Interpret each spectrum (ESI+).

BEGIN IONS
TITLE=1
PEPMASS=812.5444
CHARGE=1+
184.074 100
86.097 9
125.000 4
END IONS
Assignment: Ion formula C44H79NO10P+; adduct and structure open. Likely class: Glycerophospholipids. Confidence 0.97. Retention 194 s. Collision energy 30.
Fragment ions: m/z 86.097 C5H12N+; m/z 125.000 C2H6O4P+; m/z 184.074 C5H15NO4P+

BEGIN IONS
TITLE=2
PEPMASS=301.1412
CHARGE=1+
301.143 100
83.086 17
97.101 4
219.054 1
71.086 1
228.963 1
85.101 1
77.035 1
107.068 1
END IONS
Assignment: Ion formula C16H22NaO4+; adduct and structure open. Likely class: Benzene and substituted derivatives. This ion alone may not settle the call. Confidence 0.98. Retention 194 s. Collision energy 30.
Fragment ions: m/z 71.086 C5H11+; m/z 83.086 C6H11+; m/z 97.101 C7H13+; m/z 301.143 C16H22NaO4+ precursor

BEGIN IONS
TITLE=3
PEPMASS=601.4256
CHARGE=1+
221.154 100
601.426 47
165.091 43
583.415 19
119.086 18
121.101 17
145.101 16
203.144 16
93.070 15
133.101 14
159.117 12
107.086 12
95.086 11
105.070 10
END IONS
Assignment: Ion formula C40H57O4+; adduct and structure open. Likely class: Prenol lipids. Confidence 0.98. Retention 194 s. Collision energy 30.
Fragment ions: m/z 93.070 C7H9+; m/z 95.086 C7H11+; m/z 105.070 C8H9+; m/z 107.086 C8H11+; m/z 119.086 C9H11+; m/z 121.101 C9H13+; m/z 133.101 C10H13+; m/z 145.101 C11H13+; m/z 159.117 C12H15+; m/z 165.091 C10H13O2+; m/z 203.144 C14H19O+; m/z 221.154 C14H21O2+; m/z 583.415 C40H55O3+; m/z 601.426 C40H57O4+ precursor

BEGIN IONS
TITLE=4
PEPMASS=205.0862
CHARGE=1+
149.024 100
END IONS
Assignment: Ion formula C12H13O3+; adduct and structure open. Confidence 0.96. Retention 195 s. Collision energy 30.
Fragment ions: m/z 149.024 C8H5O3+

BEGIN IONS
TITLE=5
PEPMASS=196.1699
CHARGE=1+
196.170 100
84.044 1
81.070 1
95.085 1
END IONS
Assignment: Ion formula C12H22NO+; adduct and structure open. Confidence 1.00. Retention 195 s. Collision energy 30.
Fragment ions: m/z 81.070 C6H9+; m/z 84.044 C4H6NO+; m/z 95.085 C7H11+; m/z 196.170 C12H22NO+ precursor

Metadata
Organism or sample type: Arabidopsis thaliana
Mass spectrometer: Thermo Q Exactive HF hybrid Orbitrap
Material: plant tissue
Method: lipidomics, CSH C18, positive mode
Dataset: Arabidopsis Nit1 knockout metabolomics
